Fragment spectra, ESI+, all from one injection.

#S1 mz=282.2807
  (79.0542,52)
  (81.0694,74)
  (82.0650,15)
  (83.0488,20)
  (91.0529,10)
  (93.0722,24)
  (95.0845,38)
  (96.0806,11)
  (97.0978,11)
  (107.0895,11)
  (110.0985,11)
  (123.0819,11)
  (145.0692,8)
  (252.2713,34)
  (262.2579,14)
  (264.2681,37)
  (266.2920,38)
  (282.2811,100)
Composition C18H36NO+; not identified further. RT = 2.8 min.
Peak formulas, by exact mass: 79.0542 C6H7+; 81.0694 C6H9+; 82.0650 C5H8N+; 83.0488 C5H7O+; 91.0529 C7H7+; 95.0845 C7H11+; 96.0806 C6H10N+; 123.0819 C8H11O+; 252.2713 C17H34N+ (loss of CH2O); 264.2681 C18H34N+ (loss of H2O); 282.2811 C18H36NO+ (precursor)

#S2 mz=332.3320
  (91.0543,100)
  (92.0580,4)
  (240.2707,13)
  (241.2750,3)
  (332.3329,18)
Benzyl-dimethyl-tetradecylammonium, CCCCCCCCCCCCCC[N+](C)(C)Cc1ccccc1 or a close isomer (C23H42N, [M]+). Class: Benzene and substituted derivatives. RT = 3.1 min.
Structure candidates for C23H42N [M]+, most likely first: Benzyl-dimethyl-tetradecylammonium, CCCCCCCCCCCCCC[N+](C)(C)Cc1ccccc1 (0.97); none of these (0.03)
Peak formulas, by exact mass: 91.0543 C7H7+; 240.2707 C16H34N+ (loss of C7H8); 332.3329 C23H42N+ (precursor)

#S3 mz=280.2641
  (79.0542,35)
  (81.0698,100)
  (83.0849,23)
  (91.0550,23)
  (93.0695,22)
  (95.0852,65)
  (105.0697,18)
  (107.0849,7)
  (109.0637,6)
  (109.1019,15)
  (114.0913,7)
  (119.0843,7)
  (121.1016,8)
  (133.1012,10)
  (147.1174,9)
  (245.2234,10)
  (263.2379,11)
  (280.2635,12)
Composition C18H34NO+; not identified further. RT = 3.0 min.
Peak formulas, by exact mass: 79.0542 C6H7+; 81.0698 C6H9+; 83.0849 C6H11+; 91.0550 C7H7+; 93.0695 C7H9+; 95.0852 C7H11+; 105.0697 C8H9+; 107.0849 C8H11+; 109.0637 C7H9O+; 109.1019 C8H13+; 114.0913 C6H12NO+; 119.0843 C9H11+; 121.1016 C9H13+; 133.1012 C10H13+; 147.1174 C11H15+; 263.2379 C18H31O+ (loss of NH3); 280.2635 C18H34NO+ (precursor)

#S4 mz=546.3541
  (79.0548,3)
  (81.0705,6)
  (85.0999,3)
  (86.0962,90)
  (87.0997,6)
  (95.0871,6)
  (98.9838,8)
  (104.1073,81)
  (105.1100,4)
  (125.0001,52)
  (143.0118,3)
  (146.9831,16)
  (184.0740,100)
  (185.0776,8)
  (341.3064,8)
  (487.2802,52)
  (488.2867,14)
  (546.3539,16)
Composition C26H54NNaO7P+; not identified further. Class: Glycerophospholipids. RT = 3.3 min.
Peak formulas, by exact mass: 81.0705 C6H9+; 86.0962 C5H12N+; 95.0871 C7H11+; 104.1073 C5H14NO+; 341.3064 C21H41O3+; 487.2802 C23H45NaO7P+ (loss of C3H9N); 546.3539 C26H54NNaO7P+ (precursor)

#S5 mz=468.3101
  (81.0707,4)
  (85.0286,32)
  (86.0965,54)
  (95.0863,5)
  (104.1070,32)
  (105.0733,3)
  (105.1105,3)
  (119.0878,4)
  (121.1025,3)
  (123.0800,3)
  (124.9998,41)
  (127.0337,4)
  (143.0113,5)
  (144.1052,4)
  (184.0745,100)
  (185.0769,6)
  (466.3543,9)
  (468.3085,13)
Level 3: LPC 14:0 | C22H46NO7P | [M+H]+. RT = 2.8 min.
Peak formulas, by exact mass: 85.0286 C4H5O2+; 86.0965 C5H12N+; 95.0863 C7H11+; 104.1070 C5H14NO+; 468.3085 C22H47NO7P+ (precursor)

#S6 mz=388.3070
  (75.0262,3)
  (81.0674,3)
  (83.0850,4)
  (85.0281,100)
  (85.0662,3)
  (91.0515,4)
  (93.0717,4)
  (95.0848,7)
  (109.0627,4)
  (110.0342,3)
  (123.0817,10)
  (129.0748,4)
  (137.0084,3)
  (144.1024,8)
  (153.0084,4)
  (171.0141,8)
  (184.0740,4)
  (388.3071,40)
[M+H]+ of CAR 14:0;O, C21H41NO5 (rule-based lipid annotation). RT = 2.7 min.
Peak formulas, by exact mass: 83.0850 C6H11+; 85.0281 C4H5O2+; 95.0848 C7H11+; 123.0817 C8H11O+; 144.1024 C7H14NO2+; 388.3071 C21H42NO5+ (precursor)

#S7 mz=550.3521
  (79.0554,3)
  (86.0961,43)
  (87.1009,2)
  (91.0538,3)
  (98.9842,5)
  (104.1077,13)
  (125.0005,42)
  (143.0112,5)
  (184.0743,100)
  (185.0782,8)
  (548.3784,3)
Composition C27H53NO8P+; not identified further. Class: Glycerophospholipids. RT = 3.2 min.
Peak formulas, by exact mass: 86.0961 C5H12N+; 98.9842 H4O4P+; 104.1077 C5H14NO+

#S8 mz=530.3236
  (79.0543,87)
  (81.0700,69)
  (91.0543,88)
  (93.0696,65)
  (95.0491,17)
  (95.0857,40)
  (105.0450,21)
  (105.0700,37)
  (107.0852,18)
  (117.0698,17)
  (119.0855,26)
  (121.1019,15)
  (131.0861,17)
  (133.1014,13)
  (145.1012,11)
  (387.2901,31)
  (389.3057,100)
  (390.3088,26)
Fragments are those of a lysophosphatidylethanolamine. Mass fits LPE 22:4, C27H48NO7P, as [M+H]+. RT = 3.1 min.
Peak formulas, by exact mass: 79.0543 C6H7+; 81.0700 C6H9+; 91.0543 C7H7+; 93.0696 C7H9+; 95.0491 C6H7O+; 95.0857 C7H11+; 105.0700 C8H9+; 107.0852 C8H11+; 117.0698 C9H9+; 119.0855 C9H11+; 121.1019 C9H13+; 131.0861 C10H11+; 133.1014 C10H13+; 145.1012 C11H13+; 387.2901 C25H39O3+; 389.3057 C25H41O3+

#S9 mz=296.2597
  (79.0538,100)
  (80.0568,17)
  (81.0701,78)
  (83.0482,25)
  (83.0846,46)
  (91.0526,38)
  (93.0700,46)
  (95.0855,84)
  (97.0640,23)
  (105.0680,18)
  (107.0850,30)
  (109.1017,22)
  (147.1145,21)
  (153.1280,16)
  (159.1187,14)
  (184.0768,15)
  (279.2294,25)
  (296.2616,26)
Composition C18H34NO2+; not identified further. RT = 3.1 min.
Peak formulas, by exact mass: 79.0538 C6H7+; 81.0701 C6H9+; 83.0482 C5H7O+; 83.0846 C6H11+; 91.0526 C7H7+; 93.0700 C7H9+; 95.0855 C7H11+; 97.0640 C6H9O+; 107.0850 C8H11+; 109.1017 C8H13+; 153.1280 C10H17O+; 279.2294 C18H31O2+ (loss of NH3); 296.2616 C18H34NO2+ (precursor)

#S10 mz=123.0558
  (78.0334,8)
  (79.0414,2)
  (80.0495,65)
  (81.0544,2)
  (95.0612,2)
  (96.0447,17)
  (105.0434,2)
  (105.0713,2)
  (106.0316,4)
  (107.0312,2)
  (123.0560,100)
[M+H]+ of C6H6N2O: Nicotinamide, NC(=O)c1cccnc1. Class: Pyridines and derivatives. RT = 2.1 min.
Structure candidates for C6H6N2O [M+H]+, most likely first: Nicotinamide, NC(=O)c1cccnc1 (0.90); none of these (0.10)
Peak formulas, by exact mass: 78.0334 C5H4N+ (loss of CH3NO); 80.0495 C5H6N+ (loss of HNCO); 96.0447 C5H6NO+ (loss of HCN); 123.0560 C6H7N2O+ (precursor)

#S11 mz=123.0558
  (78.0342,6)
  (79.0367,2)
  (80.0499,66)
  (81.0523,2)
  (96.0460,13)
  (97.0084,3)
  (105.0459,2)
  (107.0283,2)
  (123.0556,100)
[M+H]+ of Nicotinamide (C6H6N2O); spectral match. N=C(O)c1cccnc1 The spectrum does not separate it from Isonicotinamide (NC(=O)c1ccncc1). Class: Pyridines and derivatives. RT = 2.1 min.
Peak formulas, by exact mass: 78.0342 C5H4N+ (loss of CH3NO); 80.0499 C5H6N+ (loss of HNCO); 96.0460 C5H6NO+ (loss of HCN); 123.0556 C6H7N2O+ (precursor)

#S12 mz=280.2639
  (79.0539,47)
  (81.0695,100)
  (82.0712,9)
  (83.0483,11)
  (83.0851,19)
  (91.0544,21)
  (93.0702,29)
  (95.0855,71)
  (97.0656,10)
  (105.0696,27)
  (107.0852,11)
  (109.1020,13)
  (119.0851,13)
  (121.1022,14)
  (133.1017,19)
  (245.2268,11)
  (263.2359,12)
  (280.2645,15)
Composition C18H34NO+; not identified further. RT = 3.0 min.
Peak formulas, by exact mass: 79.0539 C6H7+; 81.0695 C6H9+; 83.0483 C5H7O+; 83.0851 C6H11+; 91.0544 C7H7+; 93.0702 C7H9+; 95.0855 C7H11+; 97.0656 C6H9O+; 105.0696 C8H9+; 107.0852 C8H11+; 109.1020 C8H13+; 119.0851 C9H11+; 121.1022 C9H13+; 133.1017 C10H13+; 245.2268 C18H29+ (loss of H2O + NH3); 263.2359 C18H31O+ (loss of NH3); 280.2645 C18H34NO+ (precursor)

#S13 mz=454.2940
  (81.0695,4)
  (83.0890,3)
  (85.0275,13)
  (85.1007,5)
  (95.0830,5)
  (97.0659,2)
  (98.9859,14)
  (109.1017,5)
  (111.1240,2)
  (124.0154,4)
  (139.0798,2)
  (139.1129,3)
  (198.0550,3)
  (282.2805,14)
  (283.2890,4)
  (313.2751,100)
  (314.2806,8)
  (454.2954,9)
Fragments are those of a lysophosphatidylethanolamine. Mass fits LPE 16:0, C21H44NO7P, as [M+H]+. RT = 3.0 min.
Peak formulas, by exact mass: 81.0695 C6H9+; 85.0275 C4H5O2+; 85.1007 C6H13+; 98.9859 H4O4P+; 109.1017 C8H13+; 124.0154 C2H7NO3P+; 282.2805 C18H36NO+; 313.2751 C19H37O3+; 454.2954 C21H45NO7P+ (precursor)

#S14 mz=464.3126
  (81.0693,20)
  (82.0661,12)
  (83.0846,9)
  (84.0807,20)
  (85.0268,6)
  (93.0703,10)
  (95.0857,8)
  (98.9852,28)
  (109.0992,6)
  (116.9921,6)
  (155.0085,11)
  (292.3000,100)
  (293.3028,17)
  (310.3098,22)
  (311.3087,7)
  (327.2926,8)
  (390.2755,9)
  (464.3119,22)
Tentative: LPE O-18:2 (C23H46NO6P, [M+H]+). Belongs to ether lysophosphatidylethanolamine. RT = 3.1 min.
Peak formulas, by exact mass: 81.0693 C6H9+; 82.0661 C5H8N+; 83.0846 C6H11+; 84.0807 C5H10N+; 93.0703 C7H9+; 95.0857 C7H11+; 98.9852 H4O4P+; 292.3000 C20H38N+; 310.3098 C20H40NO+; 390.2755 C20H41NO4P+ (loss of C3H6O2); 464.3119 C23H47NO6P+ (precursor)

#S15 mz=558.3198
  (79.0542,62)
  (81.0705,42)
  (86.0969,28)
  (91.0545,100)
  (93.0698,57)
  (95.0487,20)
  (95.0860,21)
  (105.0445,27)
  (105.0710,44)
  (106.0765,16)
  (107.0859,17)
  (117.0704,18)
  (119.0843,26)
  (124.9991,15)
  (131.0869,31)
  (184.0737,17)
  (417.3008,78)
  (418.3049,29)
Composition C28H49NO8P+; not identified further. Class: Glycerophospholipids. RT = 3.2 min.
Peak formulas, by exact mass: 79.0542 C6H7+; 81.0705 C6H9+; 86.0969 C5H12N+; 91.0545 C7H7+; 93.0698 C7H9+; 95.0487 C6H7O+; 95.0860 C7H11+; 105.0710 C8H9+; 107.0859 C8H11+; 117.0704 C9H9+; 119.0843 C9H11+; 131.0869 C10H11+; 417.3008 C26H41O4+

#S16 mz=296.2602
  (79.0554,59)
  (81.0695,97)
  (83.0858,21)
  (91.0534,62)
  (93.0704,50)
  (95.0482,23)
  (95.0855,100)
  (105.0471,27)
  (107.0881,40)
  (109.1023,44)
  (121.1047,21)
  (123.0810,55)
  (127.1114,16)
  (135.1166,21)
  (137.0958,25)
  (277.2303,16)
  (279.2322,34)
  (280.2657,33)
Composition C18H34NO2+; not identified further. RT = 2.8 min.
Peak formulas, by exact mass: 79.0554 C6H7+; 81.0695 C6H9+; 83.0858 C6H11+; 91.0534 C7H7+; 93.0704 C7H9+; 95.0482 C6H7O+; 95.0855 C7H11+; 109.1023 C8H13+; 123.0810 C8H11O+; 127.1114 C8H15O+; 135.1166 C10H15+; 137.0958 C9H13O+; 279.2322 C18H31O2+ (loss of NH3)

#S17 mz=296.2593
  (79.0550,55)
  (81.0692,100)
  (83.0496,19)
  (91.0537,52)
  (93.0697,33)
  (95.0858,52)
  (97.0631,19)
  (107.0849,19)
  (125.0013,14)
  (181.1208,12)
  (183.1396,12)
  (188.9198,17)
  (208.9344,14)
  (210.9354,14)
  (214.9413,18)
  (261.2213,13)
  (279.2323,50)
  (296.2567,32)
Composition C18H34NO2+; not identified further. RT = 3.1 min.
Peak formulas, by exact mass: 79.0550 C6H7+; 81.0692 C6H9+; 83.0496 C5H7O+; 91.0537 C7H7+; 93.0697 C7H9+; 95.0858 C7H11+; 107.0849 C8H11+; 181.1208 C11H17O2+; 183.1396 C11H19O2+; 261.2213 C18H29O+ (loss of H2O + NH3); 279.2323 C18H31O2+ (loss of NH3); 296.2567 C18H34NO2+ (precursor)

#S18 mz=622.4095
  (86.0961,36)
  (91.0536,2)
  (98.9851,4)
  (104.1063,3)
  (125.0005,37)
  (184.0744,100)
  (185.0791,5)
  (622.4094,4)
Ion C31H61NO9P+, likely [M]+ of C31H61NO9P; structure open. Class: Glycerophospholipids. RT = 3.3 min.
Peak formulas, by exact mass: 86.0961 C5H12N+; 622.4094 C31H61NO9P+ (precursor)

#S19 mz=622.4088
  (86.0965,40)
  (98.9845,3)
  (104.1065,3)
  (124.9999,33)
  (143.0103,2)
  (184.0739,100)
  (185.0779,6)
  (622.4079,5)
Ion C31H61NO9P+, likely [M]+ of C31H61NO9P; structure open. Class: Glycerophospholipids. RT = 3.5 min.
Peak formulas, by exact mass: 86.0965 C5H12N+; 622.4079 C31H61NO9P+ (precursor)

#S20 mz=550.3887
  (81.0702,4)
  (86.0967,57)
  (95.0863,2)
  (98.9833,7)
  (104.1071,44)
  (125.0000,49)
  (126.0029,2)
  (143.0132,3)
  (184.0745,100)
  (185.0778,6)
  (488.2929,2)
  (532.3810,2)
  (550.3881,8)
lysophosphatidylcholine; LPC 20:1; C28H56NO7P; [M+H]+. RT = 3.4 min.
Peak formulas, by exact mass: 86.0967 C5H12N+; 98.9833 H4O4P+; 104.1071 C5H14NO+; 550.3881 C28H57NO7P+ (precursor)

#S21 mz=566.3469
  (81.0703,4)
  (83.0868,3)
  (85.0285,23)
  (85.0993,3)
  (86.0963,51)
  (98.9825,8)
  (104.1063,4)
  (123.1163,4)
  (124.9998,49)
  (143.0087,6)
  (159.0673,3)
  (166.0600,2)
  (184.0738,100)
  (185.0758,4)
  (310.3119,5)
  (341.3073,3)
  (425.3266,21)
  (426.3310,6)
Composition C27H53NO9P+; not identified further. Class: Glycerophospholipids. RT = 3.5 min.
Peak formulas, by exact mass: 81.0703 C6H9+; 85.0285 C4H5O2+; 86.0963 C5H12N+; 310.3119 C20H40NO+; 425.3266 C25H45O5+

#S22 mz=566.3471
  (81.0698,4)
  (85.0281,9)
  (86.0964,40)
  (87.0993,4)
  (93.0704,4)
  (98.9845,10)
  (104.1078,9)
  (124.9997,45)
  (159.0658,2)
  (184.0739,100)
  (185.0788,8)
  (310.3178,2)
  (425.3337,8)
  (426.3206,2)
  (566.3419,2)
Composition C27H53NO9P+; not identified further. Class: Glycerophospholipids. RT = 3.5 min.
Peak formulas, by exact mass: 81.0698 C6H9+; 85.0281 C4H5O2+; 86.0964 C5H12N+; 98.9845 H4O4P+; 104.1078 C5H14NO+; 566.3419 C27H53NO9P+ (precursor)

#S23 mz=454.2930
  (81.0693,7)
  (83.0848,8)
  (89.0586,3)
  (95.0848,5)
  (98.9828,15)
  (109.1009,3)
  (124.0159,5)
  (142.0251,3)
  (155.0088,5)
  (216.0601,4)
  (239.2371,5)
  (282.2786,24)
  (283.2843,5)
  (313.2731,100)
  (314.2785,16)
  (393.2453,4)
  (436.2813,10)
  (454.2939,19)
Lipid: LPE 16:0 (C21H44NO7P, [M+H]+). Branching and the place of the chain on the backbone are not determined. RT = 3.0 min.
Peak formulas, by exact mass: 81.0693 C6H9+; 83.0848 C6H11+; 95.0848 C7H11+; 98.9828 H4O4P+; 124.0159 C2H7NO3P+; 155.0088 C3H8O5P+; 239.2371 C16H31O+; 282.2786 C18H36NO+; 313.2731 C19H37O3+; 436.2813 C21H43NO6P+ (loss of H2O); 454.2939 C21H45NO7P+ (precursor)

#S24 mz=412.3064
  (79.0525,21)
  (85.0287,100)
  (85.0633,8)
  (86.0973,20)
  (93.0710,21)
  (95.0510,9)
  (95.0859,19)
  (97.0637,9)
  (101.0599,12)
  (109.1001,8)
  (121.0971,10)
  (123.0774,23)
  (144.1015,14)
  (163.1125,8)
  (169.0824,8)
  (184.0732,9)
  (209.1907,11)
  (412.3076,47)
[M+H]+ of CAR 16:2;O, C23H41NO5 (rule-based lipid annotation). RT = 2.7 min.
Peak formulas, by exact mass: 85.0287 C4H5O2+; 85.0633 C5H9O+; 86.0973 C5H12N+; 93.0710 C7H9+; 95.0859 C7H11+; 97.0637 C6H9O+; 101.0599 C5H9O2+; 109.1001 C8H13+; 144.1015 C7H14NO2+; 163.1125 C11H15O+; 209.1907 C14H25O+; 412.3076 C23H42NO5+ (precursor)

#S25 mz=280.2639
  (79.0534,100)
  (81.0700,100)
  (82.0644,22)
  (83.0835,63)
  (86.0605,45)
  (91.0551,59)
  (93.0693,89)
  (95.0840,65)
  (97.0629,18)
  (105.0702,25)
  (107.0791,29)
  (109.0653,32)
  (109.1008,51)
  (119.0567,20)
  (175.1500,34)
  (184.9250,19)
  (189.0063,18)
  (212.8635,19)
Composition C18H34NO+; not identified further. RT = 3.1 min.
Peak formulas, by exact mass: 79.0534 C6H7+; 81.0700 C6H9+; 82.0644 C5H8N+; 86.0605 C4H8NO+; 91.0551 C7H7+; 93.0693 C7H9+; 95.0840 C7H11+; 105.0702 C8H9+; 109.0653 C7H9O+; 109.1008 C8H13+

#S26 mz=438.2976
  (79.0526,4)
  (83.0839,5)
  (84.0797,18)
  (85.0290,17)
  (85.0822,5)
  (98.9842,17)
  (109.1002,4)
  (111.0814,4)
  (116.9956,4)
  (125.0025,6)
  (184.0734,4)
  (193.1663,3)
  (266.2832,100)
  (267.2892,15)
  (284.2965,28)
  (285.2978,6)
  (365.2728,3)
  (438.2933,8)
Tentative: LPE O-16:1 (C21H44NO6P, [M+H]+). (ether lysophosphatidylethanolamine). RT = 3.1 min.
Peak formulas, by exact mass: 83.0839 C6H11+; 84.0797 C5H10N+; 98.9842 H4O4P+; 109.1002 C8H13+; 266.2832 C18H36N+; 284.2965 C18H38NO+; 438.2933 C21H45NO6P+ (precursor)

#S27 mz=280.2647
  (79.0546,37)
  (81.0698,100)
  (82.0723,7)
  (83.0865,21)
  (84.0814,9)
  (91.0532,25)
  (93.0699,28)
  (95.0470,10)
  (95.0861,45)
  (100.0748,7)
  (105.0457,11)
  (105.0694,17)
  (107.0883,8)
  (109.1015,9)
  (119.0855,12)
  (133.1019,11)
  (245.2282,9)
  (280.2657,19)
Composition C18H34NO+; not identified further. RT = 3.0 min.
Peak formulas, by exact mass: 79.0546 C6H7+; 81.0698 C6H9+; 83.0865 C6H11+; 84.0814 C5H10N+; 91.0532 C7H7+; 93.0699 C7H9+; 95.0861 C7H11+; 100.0748 C5H10NO+; 105.0694 C8H9+; 109.1015 C8H13+; 119.0855 C9H11+; 133.1019 C10H13+; 245.2282 C18H29+ (loss of H2O + NH3); 280.2657 C18H34NO+ (precursor)

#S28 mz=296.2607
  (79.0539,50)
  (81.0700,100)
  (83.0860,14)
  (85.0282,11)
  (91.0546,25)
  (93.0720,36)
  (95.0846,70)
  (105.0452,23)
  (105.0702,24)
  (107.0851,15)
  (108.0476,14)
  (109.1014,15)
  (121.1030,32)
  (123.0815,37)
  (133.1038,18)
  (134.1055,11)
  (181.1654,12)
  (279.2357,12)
Composition C18H34NO2+; not identified further. RT = 2.8 min.
Peak formulas, by exact mass: 79.0539 C6H7+; 81.0700 C6H9+; 83.0860 C6H11+; 85.0282 C4H5O2+; 91.0546 C7H7+; 95.0846 C7H11+; 105.0702 C8H9+; 107.0851 C8H11+; 109.1014 C8H13+; 123.0815 C8H11O+

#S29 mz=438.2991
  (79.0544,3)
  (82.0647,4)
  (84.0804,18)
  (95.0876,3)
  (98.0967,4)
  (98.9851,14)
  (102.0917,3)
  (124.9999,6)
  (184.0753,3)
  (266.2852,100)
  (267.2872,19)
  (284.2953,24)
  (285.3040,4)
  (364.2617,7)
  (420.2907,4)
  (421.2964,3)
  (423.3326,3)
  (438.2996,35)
[M+H]+ of C21H44NO6P. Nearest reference: LPE O-16:1; the fit is partial. The chain is known only by its carbons and double bonds. Belongs to ether lysophosphatidylethanolamine. RT = 3.1 min.
Peak formulas, by exact mass: 84.0804 C5H10N+; 98.0967 C6H12N+; 98.9851 H4O4P+; 266.2852 C18H36N+; 284.2953 C18H38NO+; 364.2617 C18H39NO4P+ (loss of C3H6O2); 420.2907 C21H43NO5P+ (loss of H2O); 438.2996 C21H45NO6P+ (precursor)

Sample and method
Sample origin: Mus musculus
Mass spectrometer: maXis
Sample: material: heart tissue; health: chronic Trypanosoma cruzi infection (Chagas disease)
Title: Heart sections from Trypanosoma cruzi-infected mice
